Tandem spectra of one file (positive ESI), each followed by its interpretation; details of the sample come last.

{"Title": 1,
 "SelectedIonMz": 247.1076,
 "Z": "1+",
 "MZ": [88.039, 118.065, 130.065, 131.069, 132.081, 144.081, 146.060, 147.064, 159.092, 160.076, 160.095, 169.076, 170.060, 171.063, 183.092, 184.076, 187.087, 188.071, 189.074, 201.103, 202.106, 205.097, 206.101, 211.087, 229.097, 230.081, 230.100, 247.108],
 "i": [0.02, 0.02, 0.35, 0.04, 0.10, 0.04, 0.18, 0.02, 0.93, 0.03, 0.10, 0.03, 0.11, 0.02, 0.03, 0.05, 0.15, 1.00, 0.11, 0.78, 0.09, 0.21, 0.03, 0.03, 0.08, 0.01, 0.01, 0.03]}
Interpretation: Level 2: N-Acetyltryptophan | C13H14N2O3 | [M+H]+ | CC(O)=NC(Cc1c[nH]c2ccccc12)C(=O)O. Belongs to Organic acids and derivatives / Carboxylic acids and derivatives. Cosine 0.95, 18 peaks. RT 2.9 min.
Peak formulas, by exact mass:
- m/z 247.108 C13H15N2O3+ precursor
- m/z 230.081 C13H12NO3+ (NH3 lost)
- m/z 229.097 C13H13N2O2+ (H2O lost)
- m/z 211.087 C13H11N2O+ (2 H2O lost)
- m/z 205.097 C11H13N2O2+ (C2H2O lost)
- m/z 201.103 C12H13N2O+ (CH2O2 lost)
- m/z 188.071 C11H10NO2+ from *C(Cc1c[nH]c2ccccc12)C(=O)O
- m/z 187.087 C11H11N2O+ (C2H4O2 lost)
- m/z 184.076 C12H10NO+ (CH5NO2 lost)
- m/z 183.092 C12H11N2+ (CH2O2 + H2O lost)
- m/z 170.060 C11H8NO+ (C2H7NO2 lost)
- m/z 169.076 C11H9N2+ (C2H6O3 lost)
- m/z 160.076 C10H10NO+ (C3H5NO2 lost)
- m/z 159.092 C10H11N2+ tryptophan immonium
- m/z 146.060 C9H8NO+
- m/z 144.081 C10H10N+
- m/z 132.081 C9H10N+ from *Cc1c[nH]c2ccccc12
- m/z 130.065 C9H8N+ indolylmethyl (quinolinium)
- m/z 118.065 C8H8N+ from *c1c[nH]c2ccccc12
- m/z 88.039 C3H6NO2+

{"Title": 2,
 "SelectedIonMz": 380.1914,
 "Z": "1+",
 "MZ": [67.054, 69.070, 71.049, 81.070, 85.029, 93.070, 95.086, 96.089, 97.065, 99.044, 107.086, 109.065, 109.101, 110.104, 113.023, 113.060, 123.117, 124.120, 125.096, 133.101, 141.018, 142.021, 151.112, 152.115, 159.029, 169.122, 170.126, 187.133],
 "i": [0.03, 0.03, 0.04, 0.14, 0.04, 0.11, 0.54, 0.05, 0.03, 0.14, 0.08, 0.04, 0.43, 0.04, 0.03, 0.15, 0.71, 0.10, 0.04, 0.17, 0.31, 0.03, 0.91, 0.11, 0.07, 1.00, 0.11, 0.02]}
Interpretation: Ion C16H30NO9+, likely [M+NH4]+ of C16H26O9; structure open. Confidence 0.97. RT 2.9 min.
Peak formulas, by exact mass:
- m/z 169.122 C10H17O2+
- m/z 159.029 C6H7O5+
- m/z 151.112 C10H15O+
- m/z 141.018 C6H5O4+
- m/z 133.101 C10H13+
- m/z 125.096 C8H13O+
- m/z 123.117 C9H15+
- m/z 113.060 C6H9O2+
- m/z 109.101 C8H13+
- m/z 107.086 C8H11+
- m/z 99.044 C5H7O2+
- m/z 95.086 C7H11+
- m/z 93.070 C7H9+
- m/z 85.029 C4H5O2+
- m/z 81.070 C6H9+
- m/z 71.049 C4H7O+

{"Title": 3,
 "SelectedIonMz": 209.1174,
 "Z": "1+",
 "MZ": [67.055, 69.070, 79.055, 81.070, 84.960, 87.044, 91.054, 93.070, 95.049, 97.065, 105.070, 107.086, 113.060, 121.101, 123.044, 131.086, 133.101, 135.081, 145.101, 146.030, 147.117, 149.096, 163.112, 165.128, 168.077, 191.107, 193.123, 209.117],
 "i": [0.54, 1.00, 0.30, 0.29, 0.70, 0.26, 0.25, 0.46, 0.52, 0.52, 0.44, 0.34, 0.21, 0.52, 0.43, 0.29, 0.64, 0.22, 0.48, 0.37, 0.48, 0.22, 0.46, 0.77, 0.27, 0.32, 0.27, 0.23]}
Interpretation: Composition C12H17O3+; not identified further. Confidence 0.98. RT 3.0 min.
Peak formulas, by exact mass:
- m/z 209.117 C12H17O3+ precursor
- m/z 191.107 C12H15O2+ (H2O lost)
- m/z 165.128 C11H17O+ (CO2 lost)
- m/z 163.112 C11H15O+ (CH2O2 lost)
- m/z 149.096 C10H13O+ (C2H4O2 lost)
- m/z 147.117 C11H15+ (CH2O3 lost)
- m/z 145.101 C11H13+ (CH2O2 + H2O lost)
- m/z 135.081 C9H11O+ (C3H6O2 lost)
- m/z 133.101 C10H13+ (C2H4O3 lost)
- m/z 131.086 C10H11+ (C2H6O3 lost)
- m/z 123.044 C7H7O2+ (C5H10O lost)
- m/z 121.101 C9H13+ (C3H4O3 lost)
- m/z 113.060 C6H9O2+ (C6H8O lost)
- m/z 107.086 C8H11+
- m/z 105.070 C8H9+
- m/z 97.065 C6H9O+
- m/z 95.049 C6H7O+
- m/z 93.070 C7H9+
- m/z 91.054 C7H7+
- m/z 87.044 C4H7O2+
- m/z 81.070 C6H9+
- m/z 79.055 C6H7+
- m/z 69.070 C5H9+
- m/z 67.055 C5H7+

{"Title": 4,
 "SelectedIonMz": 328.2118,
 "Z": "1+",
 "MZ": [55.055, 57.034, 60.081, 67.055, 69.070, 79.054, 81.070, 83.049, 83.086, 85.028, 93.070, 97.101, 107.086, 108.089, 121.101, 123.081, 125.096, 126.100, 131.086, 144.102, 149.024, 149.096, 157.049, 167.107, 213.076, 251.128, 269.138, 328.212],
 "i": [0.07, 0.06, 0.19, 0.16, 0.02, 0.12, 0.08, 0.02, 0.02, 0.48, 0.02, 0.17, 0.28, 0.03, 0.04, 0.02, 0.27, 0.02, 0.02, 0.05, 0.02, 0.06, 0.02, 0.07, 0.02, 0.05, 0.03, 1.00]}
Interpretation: acylcarnitine; CAR 10:2;O; C17H29NO5; [M+H]+. RT 3.0 min.
Peak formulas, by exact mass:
- m/z 328.212 C17H30NO5+ precursor
- m/z 269.138 C14H21O5+ (C3H9N lost)
- m/z 251.128 C14H19O4+ (C3H11NO lost)
- m/z 167.107 C10H15O2+
- m/z 157.049 C7H9O4+
- m/z 149.096 C10H13O+
- m/z 144.102 C7H14NO2+
- m/z 125.096 C8H13O+
- m/z 121.101 C9H13+
- m/z 107.086 C8H11+
- m/z 97.101 C7H13+
- m/z 93.070 C7H9+
- m/z 85.028 C4H5O2+
- m/z 83.049 C5H7O+
- m/z 81.070 C6H9+
- m/z 79.054 C6H7+
- m/z 67.055 C5H7+
- m/z 60.081 C3H10N+
- m/z 57.034 C3H5O+
- m/z 55.055 C4H7+

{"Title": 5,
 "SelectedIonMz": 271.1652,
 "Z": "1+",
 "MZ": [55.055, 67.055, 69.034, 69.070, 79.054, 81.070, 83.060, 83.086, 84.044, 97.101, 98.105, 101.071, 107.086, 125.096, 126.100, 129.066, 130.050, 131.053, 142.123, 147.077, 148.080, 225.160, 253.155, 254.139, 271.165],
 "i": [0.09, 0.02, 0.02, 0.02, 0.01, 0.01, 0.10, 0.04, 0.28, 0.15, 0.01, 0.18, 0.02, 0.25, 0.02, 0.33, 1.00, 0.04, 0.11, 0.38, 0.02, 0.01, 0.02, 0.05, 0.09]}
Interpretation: Ion C13H23N2O4+, likely [M+H]+ of C13H22N2O4; structure open. Likely class: Carboxylic acids and derivatives. Confidence 0.92. RT 3.0 min.
Peak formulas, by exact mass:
- m/z 271.165 C13H23N2O4+ precursor
- m/z 254.139 C13H20NO4+ (NH3 lost)
- m/z 147.077 C5H11N2O3+
- m/z 142.123 C8H16NO+
- m/z 130.050 C5H8NO3+
- m/z 129.066 C5H9N2O2+
- m/z 125.096 C8H13O+
- m/z 101.071 C4H9N2O+
- m/z 97.101 C7H13+
- m/z 84.044 C4H6NO+
- m/z 83.086 C6H11+
- m/z 83.060 C4H7N2+
- m/z 55.055 C4H7+

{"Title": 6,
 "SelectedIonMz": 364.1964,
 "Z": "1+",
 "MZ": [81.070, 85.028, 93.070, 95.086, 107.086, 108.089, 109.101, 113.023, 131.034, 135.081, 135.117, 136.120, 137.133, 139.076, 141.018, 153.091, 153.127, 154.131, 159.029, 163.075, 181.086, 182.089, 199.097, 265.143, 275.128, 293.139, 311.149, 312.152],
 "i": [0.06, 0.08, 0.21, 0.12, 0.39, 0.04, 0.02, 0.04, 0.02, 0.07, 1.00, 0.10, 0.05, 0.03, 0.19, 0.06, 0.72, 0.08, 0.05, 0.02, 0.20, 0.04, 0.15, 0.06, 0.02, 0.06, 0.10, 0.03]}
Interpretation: Ion C16H30NO8+, likely [M+NH4]+ of C16H26O8; structure open. Likely class: Organooxygen compounds. Confidence 0.97. RT 3.0 min.
Peak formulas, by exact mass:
- m/z 311.149 C16H23O6+ (2 H2O + NH3 lost)
- m/z 293.139 C16H21O5+ (H9NO3 lost)
- m/z 265.143 C15H21O4+ (CH9NO4 lost)
- m/z 199.097 C10H15O4+
- m/z 181.086 C10H13O3+
- m/z 159.029 C6H7O5+
- m/z 153.127 C10H17O+
- m/z 153.091 C9H13O2+
- m/z 141.018 C6H5O4+
- m/z 137.133 C10H17+
- m/z 135.117 C10H15+
- m/z 135.081 C9H11O+
- m/z 107.086 C8H11+
- m/z 95.086 C7H11+
- m/z 93.070 C7H9+
- m/z 85.028 C4H5O2+
- m/z 81.070 C6H9+

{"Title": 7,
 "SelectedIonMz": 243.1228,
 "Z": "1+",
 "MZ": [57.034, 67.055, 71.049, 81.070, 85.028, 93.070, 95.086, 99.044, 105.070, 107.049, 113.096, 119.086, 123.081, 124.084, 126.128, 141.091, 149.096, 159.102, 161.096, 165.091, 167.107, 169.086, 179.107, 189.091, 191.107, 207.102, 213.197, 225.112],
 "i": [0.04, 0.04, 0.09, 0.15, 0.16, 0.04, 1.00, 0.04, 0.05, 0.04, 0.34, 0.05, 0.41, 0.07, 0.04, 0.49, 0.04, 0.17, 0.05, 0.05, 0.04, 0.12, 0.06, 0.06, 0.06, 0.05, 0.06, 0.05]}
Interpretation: Ion C12H19O5+, likely [M+H]+ of C12H18O5; structure open. Confidence 0.82. RT 3.1 min.
Peak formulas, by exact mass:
- m/z 225.112 C12H17O4+ (H2O lost)
- m/z 207.102 C12H15O3+ (2 H2O lost)
- m/z 189.091 C12H13O2+ (3 H2O lost)
- m/z 179.107 C11H15O2+ (CH2O2 + H2O lost)
- m/z 169.086 C9H13O3+ (C3H6O2 lost)
- m/z 167.107 C10H15O2+ (C2H4O3 lost)
- m/z 165.091 C10H13O2+ (C2H6O3 lost)
- m/z 161.096 C11H13O+ (CH6O4 lost)
- m/z 159.102 C8H15O3+ (C4H4O2 lost)
- m/z 141.091 C8H13O2+
- m/z 123.081 C8H11O+
- m/z 119.086 C9H11+
- m/z 113.096 C7H13O+
- m/z 105.070 C8H9+
- m/z 95.086 C7H11+
- m/z 85.028 C4H5O2+
- m/z 81.070 C6H9+
- m/z 71.049 C4H7O+

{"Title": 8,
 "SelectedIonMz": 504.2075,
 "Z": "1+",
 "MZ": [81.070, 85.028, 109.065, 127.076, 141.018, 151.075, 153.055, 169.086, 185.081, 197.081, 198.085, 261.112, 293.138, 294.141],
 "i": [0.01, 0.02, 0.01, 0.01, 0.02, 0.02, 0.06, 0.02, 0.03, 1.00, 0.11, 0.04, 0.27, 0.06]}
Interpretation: Ion C22H34NO12+, likely [M+NH4]+ of C22H30O12; structure open. Confidence 0.99. RT 3.1 min.
Peak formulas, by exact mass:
- m/z 293.138 C16H21O5+
- m/z 261.112 C15H17O4+
- m/z 197.081 C10H13O4+
- m/z 153.055 C8H9O3+

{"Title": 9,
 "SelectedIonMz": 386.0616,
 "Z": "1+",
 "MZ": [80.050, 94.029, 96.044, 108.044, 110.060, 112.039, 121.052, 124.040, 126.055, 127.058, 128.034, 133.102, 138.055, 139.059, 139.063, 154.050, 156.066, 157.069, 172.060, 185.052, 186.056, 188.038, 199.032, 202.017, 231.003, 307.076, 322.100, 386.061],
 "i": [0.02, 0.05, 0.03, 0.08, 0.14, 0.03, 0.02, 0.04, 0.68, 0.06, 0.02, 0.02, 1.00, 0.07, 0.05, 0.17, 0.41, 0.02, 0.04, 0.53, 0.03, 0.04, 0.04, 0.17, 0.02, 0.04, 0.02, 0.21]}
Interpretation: Ion C15H14F2N3O5S+, likely [M+H]+ of C15H13F2N3O5S; structure open. Likely class: Benzimidazoles. Confidence 0.93. RT 3.1 min.
Candidates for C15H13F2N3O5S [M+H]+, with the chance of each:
- COc1c(CS(=O)(=O)c2nc3ccc(OC(F)F)cc3[nH]2)[nH]ccc1=O (in silico), p=0.18
- not listed, p=0.82
Peak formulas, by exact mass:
- m/z 386.061 C15H14F2N3O5S+ precursor
- m/z 185.052 C8H7F2N2O+
- m/z 138.055 C7H8NO2+
- m/z 126.055 C6H8NO2+
- m/z 110.060 C6H8NO+
- m/z 108.044 C6H6NO+
- m/z 94.029 C5H4NO+

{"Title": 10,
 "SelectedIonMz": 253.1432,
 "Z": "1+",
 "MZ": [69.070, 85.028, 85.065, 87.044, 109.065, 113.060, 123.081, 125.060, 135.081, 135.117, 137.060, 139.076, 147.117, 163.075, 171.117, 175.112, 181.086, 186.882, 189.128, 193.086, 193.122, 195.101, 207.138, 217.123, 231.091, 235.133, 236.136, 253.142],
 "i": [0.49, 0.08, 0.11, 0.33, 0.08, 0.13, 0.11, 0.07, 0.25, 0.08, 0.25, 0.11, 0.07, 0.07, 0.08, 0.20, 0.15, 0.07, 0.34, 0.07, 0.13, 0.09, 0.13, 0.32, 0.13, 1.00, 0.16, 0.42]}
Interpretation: Ion C14H21O4+, likely [M+H]+ of C14H20O4; structure open. Confidence 0.90. RT 3.1 min.
Peak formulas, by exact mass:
- m/z 253.142 C14H21O4+ precursor
- m/z 235.133 C14H19O3+ (H2O lost)
- m/z 217.123 C14H17O2+ (2 H2O lost)
- m/z 207.138 C13H19O2+ (CH2O2 lost)
- m/z 195.101 C11H15O3+ (C3H6O lost)
- m/z 193.122 C12H17O2+ (C2H4O2 lost)
- m/z 193.086 C11H13O3+ (C3H8O lost)
- m/z 189.128 C13H17O+ (CH2O2 + H2O lost)
- m/z 181.086 C10H13O3+ (C4H8O lost)
- m/z 175.112 C12H15O+ (C2H6O3 lost)
- m/z 171.117 C13H15+ (CH6O4 lost)
- m/z 163.075 C10H11O2+ (C4H10O2 lost)
- m/z 147.117 C11H15+
- m/z 139.076 C8H11O2+
- m/z 137.060 C8H9O2+
- m/z 135.117 C10H15+
- m/z 135.081 C9H11O+
- m/z 125.060 C7H9O2+
- m/z 123.081 C8H11O+
- m/z 113.060 C6H9O2+
- m/z 109.065 C7H9O+
- m/z 87.044 C4H7O2+
- m/z 85.065 C5H9O+
- m/z 85.028 C4H5O2+
- m/z 69.070 C5H9+

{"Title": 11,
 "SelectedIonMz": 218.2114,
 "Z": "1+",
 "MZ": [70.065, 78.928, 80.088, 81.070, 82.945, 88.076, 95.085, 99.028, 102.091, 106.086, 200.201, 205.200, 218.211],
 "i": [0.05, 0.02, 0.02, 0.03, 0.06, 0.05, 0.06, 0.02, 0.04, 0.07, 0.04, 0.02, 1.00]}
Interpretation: Composition C12H28NO2+; not identified further. Confidence 1.00. RT 3.1 min.
Peak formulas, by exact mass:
- m/z 218.211 C12H28NO2+ precursor
- m/z 200.201 C12H26NO+ (H2O lost)
- m/z 95.085 C7H11+
- m/z 81.070 C6H9+

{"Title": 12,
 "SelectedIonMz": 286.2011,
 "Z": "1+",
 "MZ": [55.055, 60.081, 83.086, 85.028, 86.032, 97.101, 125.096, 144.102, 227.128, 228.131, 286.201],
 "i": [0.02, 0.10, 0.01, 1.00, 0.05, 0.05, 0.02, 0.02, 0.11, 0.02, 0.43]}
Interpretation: Composition C15H28NO4+; not identified further. Likely class: Fatty Acyls. Confidence 1.00. RT 3.1 min.
Peak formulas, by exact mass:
- m/z 286.201 C15H28NO4+ precursor
- m/z 227.128 C12H19O4+ (C3H9N lost)
- m/z 97.101 C7H13+
- m/z 85.028 C4H5O2+
- m/z 60.081 C3H10N+

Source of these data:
Source: Homo sapiens
Acquired on: Q Exactive
Preparation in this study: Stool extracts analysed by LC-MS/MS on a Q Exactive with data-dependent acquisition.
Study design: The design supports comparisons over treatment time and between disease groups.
Sample metadata: material: feces; time: week 2; clinical group: Crohn's disease
Project: Untargeted Metabolomics Samples UCSD
Accession: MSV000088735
